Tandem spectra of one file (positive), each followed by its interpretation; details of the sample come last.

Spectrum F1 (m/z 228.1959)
79.054 62 C6H7+
81.070 284 C6H9+
83.086 77 C6H11+
91.054 62 C7H7+
93.070 73 C7H9+
95.086 374 C7H11+
97.065 64 C6H9O+
97.101 21 C7H13+
99.081 23 C6H11O+
100.076 23 C5H10NO+
105.070 73 C8H9+
107.086 37 C8H11+
109.101 67 C8H13+
111.080 29 C7H11O+
114.091 20 C6H12NO+
119.086 132 C9H11+
121.101 29 C9H13+
133.101 134 C10H13+ (C3H13NO2 lost)
135.117 62 C10H15+ (C3H11NO2 lost)
137.133 30 C10H17+ (C3H9NO2 lost)
149.133 23 C11H17+ (C2H9NO2 lost)
161.133 221 C12H17+ (CH9NO2 lost)
175.148 23 C13H19+ (2 H2O + NH3 lost)
178.159 56 C12H20N+ (CH6O2 lost)
179.143 83 C12H19O+ (CH7NO lost)
196.170 261 C12H22NO+ (CH4O lost)
211.169 138 C13H23O2+ (NH3 lost)
228.196 999 C13H26NO2+ precursor
-> C13H26NO2+; most likely C13H25NO2 as [M+H]+. No structure assigned. (p = 0.89). Retention time: 504 s.

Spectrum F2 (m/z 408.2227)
83.049 54 C5H7O+
97.065 24
99.080 22
111.044 206 C6H7O2+
115.075 106 C6H11O2+
129.055 64 C6H9O3+
143.070 132 C7H11O3+
155.070 263 C8H11O3+
161.081 97 C7H13O4+
187.097 999 C9H15O4+
217.107 50 C10H17O5+
249.133 51 C11H21O6+
373.204 32
391.219 25
-> C18H34NO9+; most likely C18H30O9 as [M+NH4]+. No structure assigned. Class: Carboxylic acids and derivatives. (p = 0.99). Retention time: 505 s.
Chance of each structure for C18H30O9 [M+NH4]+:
COC(=O)CCCCC(=O)OCCOCCOC(=O)CCCCC(=O)OC (in silico), p=16%
CCCC(C(=O)OC)C(=O)OCCOCCOC(=O)C(CCC)C(=O)OC, p=5%
COC(=O)C(C(=O)OCCOCCOC(=O)C(C(=O)OC)C(C)C)C(C)C, p=5%
something else, p=74%

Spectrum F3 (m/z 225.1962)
81.070 10
83.086 46 C6H11+ (*C1CCCCC1)
95.086 10
100.112 371 C6H14N+ (*NC1CCCCC1)
109.065 12
109.101 8
143.118 66 C7H15N2O+ (*NC(=O)NC1CCCCC1)
193.123 8
207.138 12
210.125 11
225.196 999 C13H25N2O+ precursor
-> Dicyclohexylurea, O=C(NC1CCCCC1)NC1CCCCC1; C13H24N2O, [M+H]+. No standard was run. Class: Organic carbonic acids and derivatives. (p = 0.96). Retention time: 506 s.
Chance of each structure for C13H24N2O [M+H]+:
Dicyclohexylurea, O=C(NC1CCCCC1)NC1CCCCC1, p=96%
something else, p=4%

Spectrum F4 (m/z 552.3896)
81.070 79 C6H9+
93.070 52 C7H9+
95.049 252 C6H7O+
95.086 87 C7H11+
101.060 61 C5H9O2+
102.055 67 C4H8NO2+
105.070 58 C8H9+
107.085 62 C8H11+
109.065 77 C7H9O+
109.101 54 C8H13+
119.086 52 C9H11+
123.081 149 C8H11O+
131.086 46 C10H11+
133.101 57 C10H13+
135.080 51 C9H11O+
149.096 46 C10H13O+
156.102 47 C8H14NO2+
159.117 50 C12H15+
161.096 50 C11H13O+
181.123 120 C11H17O2+
218.154 45 C14H20NO+
236.165 400 C14H22NO2+
292.191 127 C17H26NO3+
310.201 422 C17H28NO4+
478.351 55
516.365 51
534.379 186 C31H52NO6+ (H2O lost)
552.390 999 C31H54NO7+ precursor
-> Ion formula C31H54NO7+; adduct and structure open. (p = 0.98). Retention time: 507 s.

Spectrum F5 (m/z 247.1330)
109.065 28
124.087 84
145.101 32
155.085 22
159.081 21
168.093 30
169.101 544 C13H13+ (C2H6O3 lost)
171.081 101 C12H11O+ (C3H8O2 lost)
183.117 273 C14H15+ (CH2O2 + H2O lost)
187.112 119 C13H15O+ (C2H4O2 lost)
187.147 27
189.091 25
193.101 50 C15H13+ (3 H2O lost)
196.088 33
205.159 22
211.112 999 C15H15O+ (2 H2O lost)
229.122 278 C15H17O2+ (H2O lost)
247.133 856 C15H19O3+ precursor
-> Ion formula C15H19O3+; adduct and structure open. (p = 1.00). Retention time: 509 s.

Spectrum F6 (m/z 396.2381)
107.086 27
121.101 121 C9H13+
133.101 34
145.101 37
157.101 28
159.117 132 C12H15+
161.133 65 C12H17+
187.112 35
199.148 37
201.127 70 C14H17O+
205.122 73 C13H17O2+
221.154 218 C14H21O2+
227.144 31
229.122 98
231.102 36
241.158 58
245.154 104 C16H21O2+
247.133 105 C15H19O3+
259.169 57 C17H23O2+
269.154 52 C18H21O2+
287.164 69 C18H23O3+
301.143 30
301.179 34
305.174 45
319.154 42 C18H23O5+ (C3H11NO lost)
329.174 46 C20H25O4+ (CH9NO2 lost)
347.185 999 C20H27O5+ (CH7NO lost)
361.201 71 C21H29O5+ (H2O + NH3 lost)
-> C21H34NO6+; most likely C21H30O6 as [M+NH4]+. No structure assigned. (p = 0.99). Retention time: 509 s.

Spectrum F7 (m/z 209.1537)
79.054 129 C6H7+
81.070 93 C6H9+
91.054 187 C7H7+
93.070 238 C7H9+
95.049 78 C6H7O+
95.086 198 C7H11+
99.044 165 C5H7O2+
105.070 81 C8H9+
107.086 243 C8H11+
109.065 75 C7H9O+
109.101 106 C8H13+
117.070 69
119.085 79 C9H11+ (C4H10O2 lost)
121.101 115 C9H13+ (C4H8O2 lost)
131.086 284 C10H11+ (C3H10O2 lost)
133.101 597 C10H13+ (C3H8O2 lost)
135.080 210 C9H11O+ (C4H10O lost)
135.117 233 C10H15+ (C3H6O2 lost)
145.102 124 C11H13+ (C2H8O2 lost)
147.117 71 C11H15+ (C2H6O2 lost)
149.096 291 C10H13O+ (C3H8O lost)
149.133 90 C11H17+ (C2H4O2 lost)
151.112 102 C10H15O+ (C3H6O lost)
153.091 214 C9H13O2+ (C4H8 lost)
163.112 173 C11H15O+ (C2H6O lost)
173.133 157 C13H17+ (2 H2O lost)
191.143 344 C13H19O+ (H2O lost)
209.154 999 C13H21O2+ precursor
-> Ion formula C13H21O2+; adduct and structure open. (p = 1.00). Retention time: 509 s.

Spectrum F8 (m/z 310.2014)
119.085 151 C9H11+
124.076 173
136.076 192
156.138 642 C9H18NO+
165.091 184 C10H13O2+
173.096 148
190.087 180
201.164 159 C15H21+
205.123 163 C13H17O2+
215.144 163 C15H19O+ (C2H9NO3 lost)
218.117 447
219.138 250 C14H19O2+ (C3H9NO2 lost)
229.158 247 C16H21O+ (CH7NO3 lost)
233.117 181 C14H17O3+ (C3H11NO lost)
233.154 232 C15H21O2+ (C2H7NO2 lost)
246.112 719
247.134 261 C15H19O3+ (C2H9NO lost)
247.170 355 C16H23O2+ (CH5NO2 lost)
257.154 237 C17H21O2+ (2 H2O + NH3 lost)
260.130 151
266.212 999 C16H28NO2+ (CO2 lost)
275.164 716 C17H23O3+ (H2O + NH3 lost)
275.200 197
278.139 780
292.191 220 C17H26NO3+ (H2O lost)
293.139 340
293.175 830 C17H25O4+ (NH3 lost)
310.206 435
-> Ion formula C17H28NO4+; adduct and structure open. (p = 1.00). Retention time: 511 s.

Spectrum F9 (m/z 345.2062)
105.070 113 C8H9+
119.086 34
121.101 56 C9H13+
123.080 51 C8H11O+
133.065 73 C9H9O+
133.101 38
137.060 37
137.096 87 C9H13O+
147.080 25
161.096 40
165.091 999 C10H13O2+
179.107 38
185.096 24
193.086 26
197.096 34
211.112 42 C15H15O+
213.091 35
215.107 50 C14H15O2+
227.107 24
229.122 32
239.107 40
253.159 46 C18H21O+ (C3H8O3 lost)
257.117 65 C16H17O3+ (C5H12O lost)
295.169 50 C20H23O2+ (CH6O2 lost)
309.185 46 C21H25O2+ (2 H2O lost)
313.180 60 C20H25O3+ (CH4O lost)
327.195 57 C21H27O3+ (H2O lost)
345.206 844 C21H29O4+ precursor
-> Ion formula C21H29O4+; adduct and structure open. (p = 1.00). Retention time: 512 s.

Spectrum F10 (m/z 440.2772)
86.097 182 C5H12N+
104.107 906 C5H14NO+
125.000 66 C2H6O4P+
184.073 999 C5H15NO4P+
257.211 42 C15H29O3+
422.267 102 C20H41NO6P+ (H2O lost)
440.277 186 C20H43NO7P+ precursor
-> Level 3: LPC 12:0 | C20H42NO7P | [M+H]+. Retention time: 513 s.

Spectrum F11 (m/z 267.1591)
81.070 127 C6H9+
93.070 114 C7H9+
95.085 143 C7H11+
105.070 114 C8H9+
107.086 173 C8H11+
109.065 110 C7H9O+
109.101 146 C8H13+
119.086 199 C9H11+
121.101 127 C9H13+
123.044 999 C7H7O2+
123.081 102 C8H11O+
133.101 149 C10H13+
135.081 106 C9H11O+
147.081 192 C10H11O+
147.117 143 C11H15+
161.096 169 C11H13O+
161.133 422 C12H17+
165.091 98 C10H13O2+
165.127 96 C11H17O+
171.117 166 C13H15+ (C2H8O4 lost)
175.112 218 C12H15O+ (C3H8O3 lost)
189.127 427 C13H17O+ (C2H6O3 lost)
199.112 107 C14H15O+ (CH8O3 lost)
207.138 327 C13H19O2+ (C2H4O2 lost)
217.123 171 C14H17O2+ (CH6O2 lost)
235.133 720 C14H19O3+ (CH4O lost)
253.144 954 C14H21O4+ (CH2 lost)
267.158 120 C15H23O4+ precursor
-> Ion formula C15H23O4+; adduct and structure open. (p = 1.00). Retention time: 514 s.

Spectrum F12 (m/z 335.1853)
83.049 24
97.028 651 C5H5O2+
107.085 22
121.065 50 C8H9O+
122.073 36
123.080 44 C8H11O+
129.055 138 C6H9O3+
149.060 174 C9H9O2+
149.096 29
177.091 23
191.107 41 C12H15O2+
205.122 221 C13H17O2+
207.138 42 C13H19O2+
215.143 36
219.102 159 C13H15O3+
226.180 23
233.117 999 C14H17O3+
251.129 25
257.154 25
267.174 23
275.164 22
285.148 27
299.200 31
303.159 236 C18H23O4+ (CH4O lost)
317.174 37
317.211 57
318.178 38
335.185 675 C19H27O5+ precursor
-> Ion formula C19H27O5+; adduct and structure open. (p = 1.00). Retention time: 515 s.

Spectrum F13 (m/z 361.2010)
99.044 78 C5H7O2+
123.044 21
127.039 999 C6H7O3+
135.080 23
149.060 49 C9H9O2+
151.076 20
159.117 82 C12H15+
173.133 21
177.055 26
199.112 20
203.106 38
213.091 24
227.107 39
231.102 25
243.102 23
245.118 22
255.102 48
269.154 152 C18H21O2+ (C3H8O3 lost)
273.112 113 C16H17O4+ (C5H12O lost)
287.129 26
311.165 69 C20H23O3+ (CH6O2 lost)
329.175 205 C20H25O4+ (CH4O lost)
343.189 29
361.201 686 C21H29O5+ precursor
-> Ion formula C21H29O5+; adduct and structure open. (p = 0.98). Retention time: 517 s.

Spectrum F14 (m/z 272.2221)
81.070 64 C6H9+
83.086 44 C6H11+
93.070 30
95.086 119 C7H11+
97.101 38
107.086 34
109.101 97 C8H13+
111.080 21
121.101 74 C9H13+
123.117 23
124.112 35
135.117 80 C10H15+
138.128 60 C9H16N+
149.133 29
152.143 79 C10H18N+
166.159 41 C11H20N+
191.179 82 C14H23+ (CH7NO3 lost)
201.164 23
208.206 229 C14H26N+ (CH2O2 + H2O lost)
209.190 43 C14H25O+ (CH5NO2 lost)
218.190 41 C15H24N+ (3 H2O lost)
226.217 44 C14H28NO+ (CH2O2 lost)
236.201 144 C15H26NO+ (2 H2O lost)
254.211 999 C15H28NO2+ (H2O lost)
-> C15H30NO3+; most likely C15H29NO3 as [M+H]+. No structure assigned. (p = 0.98). Retention time: 517 s.
Chance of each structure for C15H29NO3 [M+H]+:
15-amino-15-oxopentadecanoic acid, NC(=O)CCCCCCCCCCCCCC(=O)O (in silico), p=16%
something else, p=84%

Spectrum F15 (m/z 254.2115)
79.055 48 C6H7+
81.070 189 C6H9+
83.086 102 C6H11+
85.101 50 C6H13+
93.070 96 C7H9+
95.086 288 C7H11+
97.065 39 C6H9O+
97.101 86 C7H13+
107.086 83 C8H11+
109.101 222 C8H13+
111.080 41 C7H11O+
111.117 41 C8H15+
121.101 163 C9H13+
123.117 40 C9H15+
124.112 77 C8H14N+
135.117 167 C10H15+
138.128 127 C9H16N+
149.133 57 C11H17+
152.143 177 C10H18N+
166.159 97 C11H20N+ (C4H8O2 lost)
191.180 145 C14H23+ (CH5NO2 lost)
208.206 466 C14H26N+ (CH2O2 lost)
209.190 78 C14H25O+ (CH3NO lost)
218.190 70 C15H24N+ (2 H2O lost)
226.217 74 C14H28NO+ (CO lost)
236.201 179 C15H26NO+ (H2O lost)
237.185 56 C15H25O2+ (NH3 lost)
254.212 999 C15H28NO2+ precursor
-> Ion formula C15H28NO2+; adduct and structure open. (p = 0.99). Retention time: 517 s.

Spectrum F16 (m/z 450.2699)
83.049 119 C5H7O+
83.086 136 C6H11+
85.028 100 C4H5O2+
95.085 93 C7H11+
97.065 134 C6H9O+
101.060 204 C5H9O2+
107.086 135 C8H11+
109.101 95 C8H13+
111.044 803 C6H7O2+
111.080 106 C7H11O+
113.060 146 C6H9O2+
115.075 242 C6H11O2+
129.055 493 C6H9O3+
133.101 93 C10H13+
143.070 686 C7H11O3+
147.065 108 C6H11O4+
161.081 648 C7H13O4+
175.097 142 C8H15O4+
183.102 208 C10H15O3+
201.112 430 C10H17O4+
213.112 222 C11H17O4+
215.128 999 C11H19O4+
231.122 275
259.154 133 C13H23O5+
361.186 106 C17H29O8+ (C4H11NO lost)
415.216 110
415.239 109
433.223 102
-> C21H40NO9+; most likely C21H36O9 as [M+NH4]+. No structure assigned. (p = 0.97). Retention time: 517 s.

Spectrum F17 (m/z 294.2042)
93.070 16
95.049 60 C6H7O+
107.085 22
119.085 24
121.101 20
145.101 19
149.096 17
157.041 31
159.117 17
161.096 19
161.133 17
163.111 25
171.138 693 C10H19O2+
183.057 29
187.112 16
189.128 35 C13H17O+
203.106 30
217.123 16
221.117 30
223.088 15
231.138 50
241.099 21
259.133 22
259.169 26
277.076 114
277.147 33
277.176 40
294.204 999 C15H29NNaO3+ precursor
-> C15H29NNaO3+; most likely C15H29NO3 as [M+Na]+. No structure assigned. Another ion of the same compound would help confirm this. (p = 0.92). Retention time: 518 s.

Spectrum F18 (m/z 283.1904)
81.070 264 C6H9+
85.028 184 C4H5O2+
93.070 132 C7H9+
95.086 266 C7H11+
107.086 164 C8H11+
109.065 165 C7H9O+
109.101 211 C8H13+
119.085 137 C9H11+
121.101 332 C9H13+
123.080 347 C8H11O+
125.096 115 C8H13O+
127.075 999 C7H11O2+
133.101 252 C10H13+
135.117 126 C10H15+
137.096 170 C9H13O+
145.101 143 C11H13+
153.091 139 C9H13O2+
159.117 164
163.112 254 C11H15O+
165.091 116 C10H13O2+
183.102 119 C10H15O3+
205.123 145 C13H17O2+ (C3H10O2 lost)
205.159 214 C14H21O+ (C2H6O3 lost)
223.133 284 C13H19O3+ (C3H8O lost)
233.153 174 C15H21O2+ (CH6O2 lost)
237.185 437 C15H25O2+ (CH2O2 lost)
247.170 345 C16H23O2+ (2 H2O lost)
265.180 701 C16H25O3+ (H2O lost)
-> C16H27O4+; most likely C16H26O4 as [M+H]+. No structure assigned. (p = 0.72). Retention time: 519 s.

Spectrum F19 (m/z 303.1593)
83.049 44 C5H7O+
83.086 69 C6H11+
107.086 81 C8H11+
109.101 60 C8H13+
121.101 40 C9H13+
125.096 83 C8H13O+
135.044 38 C8H7O2+
151.076 66 C9H11O2+
161.060 72 C10H9O2+
161.096 81 C11H13O+
173.096 39 C12H13O+
175.112 62 C12H15O+
177.055 55 C10H9O3+
187.076 56 C12H11O2+
201.091 144 C13H13O2+
202.099 145 C13H14O2+•
203.107 281 C13H15O2+
219.102 35 C13H15O3+ (C5H8O lost)
219.137 51 C14H19O2+ (C4H4O2 lost)
225.128 51 C16H17O+ (C2H6O3 lost)
227.107 159 C15H15O2+ (C3H8O2 lost)
243.138 134 C16H19O2+ (C2H4O2 lost)
245.117 652 C15H17O3+ (C3H6O lost)
257.154 53 C17H21O2+ (CH2O2 lost)
261.149 203 C16H21O3+ (C2H2O lost)
285.149 66 C18H21O3+ (H2O lost)
285.185 34
303.159 999 C18H23O4+ precursor
-> Ion formula C18H23O4+; adduct and structure open. (p = 1.00). Retention time: 520 s.

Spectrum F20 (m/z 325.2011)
79.054 77 C6H7+
81.070 48 C6H9+
83.086 32
93.070 84 C7H9+
97.101 161 C7H13+
107.086 186 C8H11+
109.065 36
109.101 112 C8H13+
113.060 30
119.086 35
125.096 227 C8H13O+
135.080 108 C9H11O+
137.096 116 C9H13O+
149.096 48 C10H13O+
153.091 81 C9H13O2+
159.117 38
163.075 753 C10H11O2+
171.102 138 C9H15O3+
175.112 96 C12H15O+
177.127 39
189.112 146 C9H17O4+
189.128 39
229.159 31
243.174 40 C17H23O+ (CH6O4 lost)
261.185 76 C17H25O2+ (CH2O2 + H2O lost)
271.169 51 C18H23O2+ (3 H2O lost)
289.180 999 C18H25O3+ (2 H2O lost)
307.188 102
-> Ion formula C18H29O5+; adduct and structure open. (p = 1.00). Retention time: 521 s.

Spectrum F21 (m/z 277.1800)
81.070 130 C6H9+
83.086 40
95.086 51 C7H11+
97.101 38
107.086 44 C8H11+
109.065 68 C7H9O+
111.044 121 C6H7O2+
119.085 43 C9H11+
121.101 37
125.060 42 C7H9O2+
133.101 44 C10H13+
135.081 39
135.117 48 C10H15+
137.060 999 C8H9O2+
147.117 75 C11H15+
149.096 51 C10H13O+
151.075 34
159.117 35
161.096 73 C11H13O+
163.112 42 C11H15O+
171.138 145 C10H19O2+
175.112 63 C12H15O+
203.180 63 C15H23+ (C2H2O3 lost)
213.164 38
231.174 87 C16H23O+ (CH2O2 lost)
249.185 43 C16H25O2+ (CO lost)
259.170 42 C17H23O2+ (H2O lost)
277.180 164 C17H25O3+ precursor
-> Ion formula C17H25O3+; adduct and structure open. (p = 1.00). Retention time: 523 s.

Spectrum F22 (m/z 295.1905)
81.070 103 C6H9+
95.086 69 C7H11+
97.065 61 C6H9O+
109.065 53 C7H9O+
111.044 141 C6H7O2+
121.101 62 C9H13+
125.060 54 C7H9O2+
133.101 71 C10H13+
135.080 56 C9H11O+
135.117 53 C10H15+
137.060 999 C8H9O2+
147.117 75 C11H15+
149.096 76 C10H13O+
161.096 91 C11H13O+
161.132 53 C12H17+
163.112 72 C11H15O+
172.142 88
175.112 74 C12H15O+
179.107 55 C11H15O2+
189.127 51 C13H17O+
203.180 94 C15H23+ (C2H4O4 lost)
213.164 63 C16H21+ (CH6O4 lost)
217.123 74 C14H17O2+ (C3H10O2 lost)
231.174 148 C16H23O+ (CH2O2 + H2O lost)
245.117 71
249.185 140 C16H25O2+ (CH2O2 lost)
277.180 501 C17H25O3+ (H2O lost)
295.191 229 C17H27O4+ precursor
-> Ion formula C17H27O4+; adduct and structure open. (p = 0.99). Retention time: 524 s.

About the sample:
Source given for the study: Ocean Environmental Samples
Instrument: Q Exactive
Method: Q Exactive LC-MS
Title: 220420 PlumesBlooms EnvMetabOrbi
Keywords: Ocean
MassIVE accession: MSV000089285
